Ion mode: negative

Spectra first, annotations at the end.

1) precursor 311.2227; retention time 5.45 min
peaks = {311.2229: (100, "precursor"), 293.2129: (11, "C18H29O3- (H2O lost)"), 183.1025: (7, "C10H15O3- (C8H16O lost)"), 181.1234: (4, "C11H17O2- (C7H14O2 lost)"), 155.1080: (6, "C9H15O2- (C9H16O2 lost)"), 127.1131: (3, "C8H15O- (C10H16O3 lost)"), 125.0972: (2, "C8H13O- (C10H18O3 lost)"), 99.0816: (10, "C6H11O-"), 59.0136: (3, "C2H3O2-")}
2) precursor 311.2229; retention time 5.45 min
peaks = {311.2231: (100, "precursor"), 293.2125: (11, "C18H29O3- (H2O lost)"), 183.1026: (6, "C10H15O3- (C8H16O lost)"), 181.1234: (4, "C11H17O2- (C7H14O2 lost)"), 155.1078: (5, "C9H15O2- (C9H16O2 lost)"), 99.0817: (3, "C6H11O-"), 59.0135: (2, "C2H3O2-")}
3) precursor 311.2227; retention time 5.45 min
peaks = {311.2231: (100, "precursor"), 293.2125: (12, "C18H29O3- (H2O lost)"), 183.1025: (5, "C10H15O3- (C8H16O lost)"), 181.1235: (3, "C11H17O2- (C7H14O2 lost)"), 155.1079: (4, "C9H15O2- (C9H16O2 lost)")}
4) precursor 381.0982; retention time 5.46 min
peaks = {381.0983: (100, "precursor"), 355.1191: 4, 337.2383: 1, 337.1089: (6, "C20H17O5- (CO2 lost)"), 313.0359: (25, "C16H9O7- (C5H8 lost)"), 285.0408: (23, "C15H9O6- (C6H8O lost)"), 269.0459: (10, "C15H9O5- (C6H8O2 lost)"), 241.0509: (16, "C14H9O4- (C7H8O3 lost)"), 225.0562: (3, "C14H9O3- (C7H8O4 lost)"), 175.0278: 2}
5) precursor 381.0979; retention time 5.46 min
peaks = {381.0980: (100, "precursor"), 355.1186: 4, 337.2374: 2, 337.1083: (5, "C20H17O5- (CO2 lost)"), 313.0354: (26, "C16H9O7- (C5H8 lost)"), 285.0404: (22, "C15H9O6- (C6H8O lost)"), 269.0455: (10, "C15H9O5- (C6H8O2 lost)"), 241.0506: (17, "C14H9O4- (C7H8O3 lost)"), 225.0558: (3, "C14H9O3- (C7H8O4 lost)")}
6) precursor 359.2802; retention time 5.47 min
peaks = {359.2805: (100, "precursor"), 341.2699: (4, "C20H37O4- (H2O lost)"), 313.2387: (3, "C18H33O4- (C2H6O lost)"), 311.2589: (2, "C19H35O3- (CH4O2 lost)"), 297.2432: (4, "C18H33O3- (C2H6O2 lost)")}
7) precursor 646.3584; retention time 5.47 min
peaks = {610.3824: (100, "C30H52N5O8- (HCl lost)"), 580.3721: (47, "C29H50N5O7- (CH3ClO lost)"), 469.3392: (45, "C24H45N4O5- (C6H8ClNO3 lost)"), 341.2192: (45, "C16H29N4O4-"), 267.1821: 16, 228.1715: (31, "C11H22N3O2-"), 210.1608: (32, "C11H20N3O-"), 193.1344: (26, "C11H17N2O-"), 129.0668: (18, "C5H9N2O2-"), 88.0403: (22, "C3H6NO2-")}
8) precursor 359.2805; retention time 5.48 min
peaks = {359.2809: (100, "precursor"), 341.2698: (4, "C20H37O4- (H2O lost)"), 327.2544: (1, "C19H35O4- (CH4O lost)"), 313.2390: (3, "C18H33O4- (C2H6O lost)"), 311.2598: (2, "C19H35O3- (CH4O2 lost)"), 297.2434: (4, "C18H33O3- (C2H6O2 lost)")}
9) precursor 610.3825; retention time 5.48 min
peaks = {610.3831: (100, "precursor"), 592.3738: 4, 580.3723: (17, "C29H50N5O7- (CH2O lost)"), 469.3400: (6, "C24H45N4O5- (C6H7NO3 lost)"), 464.2514: (4, "C22H34N5O6- (C8H18O2 lost)"), 409.2095: (5, "C19H29N4O6-"), 341.2198: (11, "C16H29N4O4-"), 327.2042: (7, "C15H27N4O4-"), 240.1722: (4, "C12H22N3O2-"), 88.0404: (5, "C3H6NO2-")}
10) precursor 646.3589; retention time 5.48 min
peaks = {646.3605: (100, "precursor"), 610.3831: (66, "C30H52N5O8- (HCl lost)"), 580.3724: (22, "C29H50N5O7- (CH3ClO lost)"), 470.3249: 7, 469.3400: (18, "C24H45N4O5- (C6H8ClNO3 lost)"), 341.2197: (33, "C16H29N4O4-"), 323.2094: (10, "C16H27N4O3-"), 193.1346: (6, "C11H17N2O-"), 129.0669: (6, "C5H9N2O2-")}
11) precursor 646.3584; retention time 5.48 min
peaks = {646.3597: (100, "precursor"), 610.3826: (61, "C30H52N5O8- (HCl lost)"), 580.3720: (23, "C29H50N5O7- (CH3ClO lost)"), 470.3230: (7, "C24H44N3O6- (C6H9ClN2O2 lost)"), 469.3399: (24, "C24H45N4O5- (C6H8ClNO3 lost)"), 341.2195: (46, "C16H29N4O4-"), 323.2092: (13, "C16H27N4O3-"), 285.1930: (6, "C13H25N4O3-"), 193.1349: (9, "C11H17N2O-"), 129.0670: (8, "C5H9N2O2-")}
12) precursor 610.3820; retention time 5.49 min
peaks = {610.3824: (100, "precursor"), 580.3719: (20, "C29H50N5O7- (CH2O lost)"), 470.3232: (7, "C24H44N3O6- (C6H8N2O2 lost)"), 469.3394: (13, "C24H45N4O5- (C6H7NO3 lost)"), 341.2195: (36, "C16H29N4O4-"), 327.2039: (9, "C15H27N4O4-"), 228.1719: (7, "C11H22N3O2-"), 193.1346: (7, "C11H17N2O-"), 129.0670: (6, "C5H9N2O2-"), 88.0404: (8, "C3H6NO2-")}

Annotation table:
1 (311.2227): The ion is C18H31O4-. Likely class: Fatty Acyls. (p = 1.00)
2 (311.2229): The ion is C18H31O4-. (p = 1.00)
3 (311.2227): The ion is C18H31O4-. Likely class: Fatty Acyls. (p = 1.00)
4 (381.0982): C21H17O7-; most likely C21H18O7 as [M-H]-. No structure assigned.
Candidates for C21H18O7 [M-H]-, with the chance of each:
- mollicellin B, Cc1cc(O)c(C=O)c2c1C(=O)Oc1c(cc3c(c1C)C(=O)CC(C)(C)O3)O2: 10%
- none of these: 90%
5 (381.0979): C21H17O7-; most likely C21H18O7 as [M-H]-. No structure assigned. (p = 0.99).
Candidates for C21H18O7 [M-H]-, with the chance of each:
- mollicellin B, Cc1cc(O)c(C=O)c2c1C(=O)Oc1c(cc3c(c1C)C(=O)CC(C)(C)O3)O2: 10%
- none of these: 90%
6 (359.2802): C20H39O5-; most likely C20H40O5 as [M-H]-. No structure assigned.
Candidates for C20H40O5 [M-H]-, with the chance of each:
- 18,19,20-trihydroxyicosanoic acid, O=C(O)CCCCCCCCCCCCCCCCC(O)C(O)CO: 20%
- O=C(O)CCCCCCCCCCCCCCCC(O)C(O)CCO (in silico): 4%
- CC(CCCC(C)CCCC(C)(O)C(O)CO)CCCC(C)C(=O)O (in silico): 4%
- none of these: 72%
7 (646.3584): C30H53ClN5O8-; most likely C30H53N5O8 as [M+Cl]-. No structure assigned. Likely class: Peptidomimetics.
8 (359.2805): The ion is C20H39O5-. (p = 1.00)
9 (610.3825): C30H52N5O8-; most likely C30H53N5O8 as [M-H]-. No structure assigned. Likely class: Peptidomimetics.
10 (646.3589): C30H53ClN5O8-; most likely C30H53N5O8 as [M+Cl]-. No structure assigned. Likely class: Peptidomimetics.
11 (646.3584): C30H53ClN5O8-; most likely C30H53N5O8 as [M+Cl]-. No structure assigned. Likely class: Peptidomimetics. (p = 0.97)
12 (610.3820): Best ion formula, uncertain: C30H52N5O8-. This ion alone may not settle the call. (p = 0.88)
